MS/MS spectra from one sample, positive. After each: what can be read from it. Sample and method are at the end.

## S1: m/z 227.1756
above 20% of base peak at m/z 100.112 [C6H14N+ loss of C6H9NO2]	209.165 [C12H21N2O+ loss of H2O]	227.175 [precursor].
below 5% at m/z 83.086 [C6H11+ loss of C6H12N2O2].
Result: Composition C12H23N2O2+; not identified further. Confidence 1.00. Retention 586 s.

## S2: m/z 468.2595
above 20% of base peak at m/z 119.086 [C9H11+]	121.101 [C9H13+]	171.117 [C13H15+]	267.139	295.169	299.163	313.179	323.164 [C21H23O3+ loss of C3H15NO5]	327.159	341.174 [C21H25O4+ loss of C3H13NO4]	359.185 [C21H27O5+ loss of C3H11NO3]	369.170 [C22H25O5+ loss of C2H13NO3]	373.201 [C22H29O5+ loss of C2H9NO3]	387.179 [C22H27O6+ loss of C2H11NO2]	401.194	419.208 [C23H31O7+ loss of CH7NO]	433.220	451.236.
Result: Ion C24H38NO8+, likely [M+NH4]+ of C24H34O8; structure open. Confidence 0.94. Retention 588 s.

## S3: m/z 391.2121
above 20% of base peak at m/z 119.085 [C9H11+]	121.101 [C9H13+]	149.023 [C8H5O3+]	183.116 [C14H15+]	211.148 [C16H19+ loss of C6H12O6]	239.144	253.158 [C18H21O+ loss of C4H10O5]	257.153 [C17H21O2+ loss of C5H10O4]	267.138	271.169 [C18H23O2+ loss of C4H8O4]	281.153 [C19H21O2+ loss of C3H10O4]	299.164 [C19H23O3+ loss of C3H8O3]	313.179 [C20H25O3+ loss of C2H6O3]	331.190 [C20H27O4+ loss of C2H4O2]	341.176 [C21H25O4+ loss of CH6O2]	359.185 [C21H27O5+ loss of CH4O]	373.200 [C22H29O5+ loss of H2O]	391.214 [precursor].
Result: Composition C22H31O6+; not identified further. Confidence 1.00. Retention 589 s.

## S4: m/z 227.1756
above 20% of base peak at m/z 100.112 [C6H14N+ loss of C6H9NO2]	209.165 [C12H21N2O+ loss of H2O]	227.176 [precursor].
below 5% at m/z 83.086 [C6H11+ loss of C6H12N2O2].
Result: Composition C12H23N2O2+; not identified further. Confidence 1.00. Retention 594 s.

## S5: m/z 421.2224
above 20% of base peak at m/z 269.154 [C18H21O2+ loss of C5H12O5]	283.169 [C19H23O2+ loss of C4H10O5]	311.164 [C20H23O3+ loss of C3H10O4]	329.174 [C20H25O4+ loss of C3H8O3]	343.191 [C21H27O4+ loss of C2H6O3]	361.202 [C21H29O5+ loss of C2H4O2]	389.194 [C22H29O6+ loss of CH4O]	421.222 [precursor].
5-20% at m/z 107.086 [C8H11+]	119.085 [C9H11+]	121.101 [C9H13+]	133.101 [C10H13+]	145.101 [C11H13+]	173.096 [C12H13O+]	255.138 [C17H19O2+ loss of C6H14O5]	301.180 [C19H25O3+ loss of C4H8O4]	371.185 [C22H27O5+ loss of CH6O2]	403.212 [C23H31O6+ loss of H2O].
Result: Composition C23H33O7+; not identified further. Confidence 0.99. Retention 598 s.

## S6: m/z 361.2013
above 20% of base peak at m/z 121.101 [C9H13+]	133.101 [C10H13+]	145.101 [C11H13+]	159.117 [C12H15+]	161.132 [C12H17+]	201.127 [C14H17O+ loss of C7H12O4]	213.164 [C16H21+ loss of C5H8O5]	223.148 [C17H19+ loss of C4H10O5]	229.123 [C15H17O2+ loss of C6H12O3]	235.169 [C15H23O2+ loss of C6H6O3]	241.158 [C17H21O+ loss of C4H8O4]	269.153 [C18H21O2+ loss of C3H8O3]	273.185 [C18H25O2+ loss of C3H4O3]	283.169 [C19H23O2+ loss of C2H6O3]	301.179 [C19H25O3+ loss of C2H4O2]	311.162	329.174 [C20H25O4+ loss of CH4O]	361.200 [precursor].
Result: Composition C21H29O5+; not identified further. Confidence 1.00. Retention 599 s.

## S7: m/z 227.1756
above 20% of base peak at m/z 100.112 [C6H14N+ loss of C6H9NO2]	209.165 [C12H21N2O+ loss of H2O]	227.176 [precursor].
below 5% at m/z 83.086 [C6H11+ loss of C6H12N2O2].
Result: Composition C12H23N2O2+; not identified further. Confidence 1.00. Retention 601 s.

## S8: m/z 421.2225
above 20% of base peak at m/z 107.086 [C8H11+]	109.065 [C7H9O+]	109.101 [C8H13+]	121.101 [C9H13+]	123.080 [C8H11O+]	187.112 [C13H15O+]	227.143 [C16H19O+ loss of C7H14O6]	255.138 [C17H19O2+ loss of C6H14O5]	269.154 [C18H21O2+ loss of C5H12O5]	283.169 [C19H23O2+ loss of C4H10O5]	311.163 [C20H23O3+ loss of C3H10O4]	329.172	343.190 [C21H27O4+ loss of C2H6O3]	357.170 [C21H25O5+ loss of C2H8O2]	361.201 [C21H29O5+ loss of C2H4O2]	371.184 [C22H27O5+ loss of CH6O2]	389.196 [C22H29O6+ loss of CH4O]	421.223 [precursor].
Result: Composition C23H33O7+; not identified further. Confidence 0.99. Retention 605 s.

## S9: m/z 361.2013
above 20% of base peak at m/z 109.101 [C8H13+]	137.096 [C9H13O+]	171.117 [C13H15+ loss of C8H14O5]	222.975	223.148 [C17H19+ loss of C4H10O5]	237.164 [C18H21+ loss of C3H8O5]	241.159 [C17H21O+ loss of C4H8O4]	255.174 [C18H23O+ loss of C3H6O4]	269.153 [C18H21O2+ loss of C3H8O3]	283.169 [C19H23O2+ loss of C2H6O3]	287.164 [C18H23O3+ loss of C3H6O2]	301.179 [C19H25O3+ loss of C2H4O2]	311.163 [C20H23O3+ loss of CH6O2]	329.174 [C20H25O4+ loss of CH4O]	343.190 [C21H27O4+ loss of H2O]	361.200 [precursor].
5-20% at m/z 119.086 [C9H11+]	157.101 [C12H13+].
Result: Composition C21H29O5+; not identified further. Confidence 1.00. Retention 605 s.

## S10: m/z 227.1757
above 20% of base peak at m/z 100.112 [C6H14N+ loss of C6H9NO2]	209.165 [C12H21N2O+ loss of H2O]	227.175 [precursor].
below 5% at m/z 83.086 [C6H11+ loss of C6H12N2O2].
Result: Composition C12H23N2O2+; not identified further. Confidence 1.00. Retention 607 s.

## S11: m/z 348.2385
above 20% of base peak at m/z 83.049 [C5H7O+]	95.085 [C7H11+]	107.049 [C7H7O+]	111.044 [C6H7O2+]	115.075 [C6H11O2+]	121.101 [C9H13+]	129.055 [C6H9O3+]	129.091 [C7H13O2+]	139.112 [C9H15O+]	143.070 [C7H11O3+]	161.081 [C7H13O4+ loss of C10H21NO2]	171.138 [C10H19O2+ loss of C7H15NO4]	207.139	235.133 [C14H19O3+ loss of C3H15NO3]	267.159 [C15H23O4+ loss of C2H11NO2]	271.169	299.187	317.196 [C16H29O6+ loss of CH5N].
Result: Ion C17H34NO6+, likely [M+NH4]+ of C17H30O6; structure open. Class: Fatty Acyls. Confidence 0.95. Retention 613 s.

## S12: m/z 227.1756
above 20% of base peak at m/z 100.112 [C6H14N+ loss of C6H9NO2]	209.165 [C12H21N2O+ loss of H2O]	227.176 [precursor].
below 5% at m/z 83.086 [C6H11+ loss of C6H12N2O2].
Result: Composition C12H23N2O2+; not identified further. Confidence 1.00. Retention 613 s.

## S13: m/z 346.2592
above 20% of base peak at m/z 95.086 [C7H11+]	109.101 [C8H13+]	201.164 [C15H21+ loss of C3H15NO5]	219.174 [C15H23O+ loss of C3H13NO4]	251.200 [C16H27O2+ loss of C2H9NO3]	265.180 [C16H25O3+ loss of C2H11NO2].
5-20% at m/z 81.070 [C6H9+]	121.101 [C9H13+]	123.117 [C9H15+]	135.117 [C10H15+]	137.096 [C9H13O+]	139.075 [C8H11O2+]	145.101 [C11H13+]	153.091 [C9H13O2+ loss of C9H23NO3]	203.180 [C15H23+ loss of C3H13NO5]	221.190 [C15H25O+ loss of C3H11NO4]	247.169 [C16H23O2+ loss of C2H13NO3]	297.206 [C17H29O4+ loss of CH7NO].
Result: Composition C18H36NO5+; not identified further. Confidence 1.00. Retention 616 s.

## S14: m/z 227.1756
above 20% of base peak at m/z 100.112 [C6H14N+ loss of C6H9NO2]	209.165 [C12H21N2O+ loss of H2O]	227.175 [precursor].
below 5% at m/z 83.086 [C6H11+ loss of C6H12N2O2].
Result: Composition C12H23N2O2+; not identified further. Confidence 1.00. Retention 620 s.

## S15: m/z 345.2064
above 20% of base peak at m/z 213.127 [C15H17O+ loss of C6H12O3]	241.122 [C16H17O2+ loss of C5H12O2]	313.179 [C20H25O3+ loss of CH4O]	345.206 [precursor].
5-20% at m/z 81.070 [C6H9+]	88.076	119.086 [C9H11+]	171.117 [C13H15+ loss of C8H14O4]	175.075 [C11H11O2+ loss of C10H18O2]	211.148 [C16H19+ loss of C5H10O4]	225.164 [C17H21+ loss of C4H8O4]	235.147 [C18H19+ loss of C3H10O4]	253.158 [C18H21O+ loss of C3H8O3]	267.174 [C19H23O+ loss of C2H6O3]	281.153 [C19H21O2+ loss of C2H8O2]	285.184 [C19H25O2+ loss of C2H4O2]	295.168 [C20H23O2+ loss of CH6O2]	299.200 [C20H27O2+ loss of CH2O2].
Result: Composition C21H29O4+; not identified further. Confidence 1.00. Retention 620 s.

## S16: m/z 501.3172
above 20% of base peak at m/z 84.044 [C4H6NO+]	98.060 [C5H8NO+]	116.071 [C5H10NO2+]	144.066 [C6H10NO3+]	176.092 [C7H14NO4+].
5-20% at m/z 158.081 [C7H12NO3+]	159.065 [C7H11O4+]	298.237 [C17H32NO3+]	326.232 [C18H32NO4+ loss of C7H13NO4].
Result: Ion C25H45N2O8+, likely [M+H]+ of C25H44N2O8; structure open. Confidence 0.97. Retention 625 s.

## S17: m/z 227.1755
above 20% of base peak at m/z 100.112 [C6H14N+ loss of C6H9NO2]	209.165 [C12H21N2O+ loss of H2O]	227.175 [precursor].
5-20% at m/z 83.086 [C6H11+ loss of C6H12N2O2].
Result: Composition C12H23N2O2+; not identified further. Confidence 1.00. Retention 626 s.

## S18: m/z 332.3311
above 20% of base peak at m/z 91.054 [C7H7+]	240.268 [C16H34N+ loss of C7H8]	332.331 [precursor].
Result: [M]+ of C23H42N: Benzyl-dimethyl-tetradecylammonium, CCCCCCCCCCCCCC[N+](C)(C)Cc1ccccc1, or an isomer much like it. Class: Benzene and substituted derivatives. Confidence 0.99. Retention 628 s.
Structure candidates for C23H42N [M]+, most likely first: Benzyl-dimethyl-tetradecylammonium, CCCCCCCCCCCCCC[N+](C)(C)Cc1ccccc1 (99%) | other (1%)

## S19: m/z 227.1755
above 20% of base peak at m/z 100.112 [C6H14N+ loss of C6H9NO2]	209.165 [C12H21N2O+ loss of H2O]	227.175 [precursor].
Result: Composition C12H23N2O2+; not identified further. Confidence 1.00. Retention 632 s.

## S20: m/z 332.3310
above 20% of base peak at m/z 91.054 [C7H7+]	240.268 [C16H34N+ loss of C7H8]	332.331 [precursor].
below 5% at m/z 119.086 [C9H11+].
Result: [M]+ of C23H42N: Benzyl-dimethyl-tetradecylammonium, CCCCCCCCCCCCCC[N+](C)(C)Cc1ccccc1, or an isomer much like it. Class: Benzene and substituted derivatives. Confidence 0.99. Retention 634 s.
Structure candidates for C23H42N [M]+, most likely first: Benzyl-dimethyl-tetradecylammonium, CCCCCCCCCCCCCC[N+](C)(C)Cc1ccccc1 (99%) | other (1%)

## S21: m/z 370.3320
above 20% of base peak at m/z 81.070 [C6H9+]	95.086 [C7H11+]	109.101 [C8H13+]	121.065 [C8H9O+]	123.117 [C9H15+]	165.091 [C10H13O2+]	227.128	317.284 [C22H37O+ loss of 2 H2O + NH3]	335.294 [C22H39O2+ loss of H2O + NH3]	352.321 [C22H42NO2+ loss of H2O].
5-20% at m/z 83.086 [C6H11+]	85.101 [C6H13+]	89.060	93.070 [C7H9+]	97.101 [C7H13+]	121.101 [C9H13+]	135.117 [C10H15+]	137.132 [C10H17+].
Result: Composition C22H44NO3+; not identified further. Confidence 0.99. Retention 641 s.

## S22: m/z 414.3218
above 20% of base peak at m/z 85.101 [C6H13+]	89.060	121.065 [C8H9O+]	133.086	165.091 [C10H13O2+]	221.154 [C14H21O2+ loss of C9H23NO3]	226.180 [C13H24NO2+ loss of C10H20O3]	238.180 [C14H24NO2+ loss of C9H20O3]	271.154 [C14H23O5+ loss of C9H21N].
5-20% at m/z 93.070 [C7H9+]	95.086 [C7H11+]	175.148 [C13H19+]	180.175 [C12H22N+]	193.159 [C13H21O+]	209.117 [C12H17O3+]	210.185 [C13H24NO+]	270.206 [C15H28NO3+ loss of C8H16O2]	397.295 [C23H41O5+ loss of NH3].
Result: Composition C23H44NO5+; not identified further. Confidence 1.00. Retention 643 s.

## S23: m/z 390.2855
above 20% of base peak at m/z 83.086 [C6H11+]	111.080 [C7H11O+]	139.075 [C8H11O2+]	157.086 [C8H13O3+]	189.112 [C9H17O4+].
5-20% at m/z 95.086 [C7H11+]	125.096 [C8H13O+]	135.117 [C10H15+]	143.107 [C8H15O2+]	153.127 [C10H17O+]	171.102 [C9H15O3+]	203.128 [C10H19O4+ loss of C10H21NO2]	291.231 [C19H31O2+ loss of CH9NO4]	359.243 [C19H35O6+ loss of CH5N].
below 5% at m/z 93.070 [C7H9+]	175.097 [C8H15O4+].
Result: Composition C20H40NO6+; not identified further. Confidence 0.99. Retention 644 s.

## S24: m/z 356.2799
above 20% of base peak at m/z 81.070 [C6H9+]	93.070 [C7H9+]	95.086 [C7H11+]	292.227 [C18H30NO2+ loss of C2H8O2]	324.253 [C19H34NO3+ loss of CH4O]	356.280 [precursor].
5-20% at m/z 79.054 [C6H7+]	83.086 [C6H11+]	88.112 [C5H14N+]	97.065 [C6H9O+]	97.101 [C7H13+]	107.086 [C8H11+]	109.101 [C8H13+]	121.101 [C9H13+]	135.117 [C10H15+]	154.123 [C9H16NO+]	156.138 [C9H18NO+]	170.154 [C10H20NO+ loss of C10H18O3].
Result: Composition C20H38NO4+; not identified further. Confidence 1.00. Retention 645 s.

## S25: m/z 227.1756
above 20% of base peak at m/z 100.112 [C6H14N+ loss of C6H9NO2]	209.165 [C12H21N2O+ loss of H2O]	227.176 [precursor].
below 5% at m/z 83.086 [C6H11+ loss of C6H12N2O2].
Result: Composition C12H23N2O2+; not identified further. Confidence 1.00. Retention 646 s.

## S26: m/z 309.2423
above 20% of base peak at m/z 133.101 [C10H13+ loss of C9H20O3]	231.211 [C17H27+ loss of C2H6O3]	277.216 [C18H29O2+ loss of CH4O].
5-20% at m/z 81.070 [C6H9+]	91.054 [C7H7+]	95.086 [C7H11+]	105.070 [C8H9+]	107.086 [C8H11+]	119.086 [C9H11+ loss of C10H22O3]	121.101 [C9H13+ loss of C10H20O3]	147.117 [C11H15+ loss of C8H18O3]	161.133 [C12H17+ loss of C7H16O3]	175.148 [C13H19+ loss of C6H14O3]	179.107	241.195	249.221 [C17H29O+ loss of C2H4O2]	259.206 [C18H27O+ loss of CH6O2].
below 5% at m/z 135.117.
Result: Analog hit: Methyl jasmonate | CCC=CCC1C(=O)CCC1CC(=O)OC | [M+H]+ | delta +84.0939 | +C6H12. Formula C19H32O3, [M+H]+. The scaffold is a hypothesis. Retention 650 s.

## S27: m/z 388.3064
above 20% of base peak at m/z 81.070 [C6H9+]	91.054 [C7H7+]	95.086 [C7H11+]	254.248 [C16H32NO+ loss of C5H10O4]	261.221 [C18H29O+ loss of C3H13NO4]	293.247 [C19H33O2+ loss of C2H9NO3].
5-20% at m/z 97.101 [C7H13+]	109.101 [C8H13+]	121.101 [C9H13+]	123.117 [C9H15+]	135.117 [C10H15+]	161.133 [C12H17+]	243.212 [C18H27+ loss of C3H15NO5]	279.233 [C18H31O2+ loss of C3H11NO3]	289.216 [C19H29O2+ loss of C2H13NO3]	296.332	307.227 [C19H31O3+ loss of C2H11NO2]	339.253 [C20H35O4+ loss of CH7NO].
Result: Composition C21H42NO5+; not identified further. Confidence 0.99. Retention 650 s.

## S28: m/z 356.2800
above 20% of base peak at m/z 91.054 [C7H7+]	93.070 [C7H9+]	95.086 [C7H11+]	96.081 [C6H10N+]	109.101 [C8H13+]	114.091 [C6H12NO+]	117.070 [C9H9+]	119.085 [C9H11+]	121.065 [C8H9O+]	130.159 [C8H20N+]	135.081 [C9H11O+]	137.096 [C9H13O+]	162.091 [C10H12NO+ loss of C10H26O3]	163.076 [C10H11O2+ loss of C10H27NO2]	292.228 [C18H30NO2+ loss of C2H8O2]	324.254 [C19H34NO3+ loss of CH4O]	356.280 [precursor].
5-20% at m/z 264.204.
Result: Composition C20H38NO4+; not identified further. Confidence 0.97. Retention 651 s.

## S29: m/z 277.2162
above 20% of base peak at m/z 133.101 [C10H13+ loss of C8H16O2]	231.211 [C17H27+ loss of CH2O2]	259.205 [C18H27O+ loss of H2O]	277.216 [precursor].
5-20% at m/z 81.070 [C6H9+ loss of C12H20O2]	93.070 [C7H9+ loss of C11H20O2]	95.086 [C7H11+ loss of C11H18O2]	107.086 [C8H11+ loss of C10H18O2]	109.101 [C8H13+ loss of C10H16O2]	119.086 [C9H11+ loss of C9H18O2]	121.101 [C9H13+ loss of C9H16O2]	135.117 [C10H15+ loss of C8H14O2]	147.117 [C11H15+ loss of C7H14O2]	149.132 [C11H17+ loss of C7H12O2]	161.132 [C12H17+ loss of C6H12O2]	175.148 [C13H19+ loss of C5H10O2]	241.195 [C18H25+ loss of 2 H2O]	249.222 [C17H29O+ loss of CO].
Result: Composition C18H29O2+; not identified further. Confidence 1.00. Retention 652 s.

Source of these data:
Source given for the study: environmental samples
Instrument: Q Exactive
Study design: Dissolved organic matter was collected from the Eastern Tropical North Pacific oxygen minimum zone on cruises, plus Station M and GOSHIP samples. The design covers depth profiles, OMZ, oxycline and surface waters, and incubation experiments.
Extract: solid phase extraction (PPL), methanol
Method: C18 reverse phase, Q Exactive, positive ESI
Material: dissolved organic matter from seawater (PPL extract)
Title: Lab ETNP 2017 and 2018
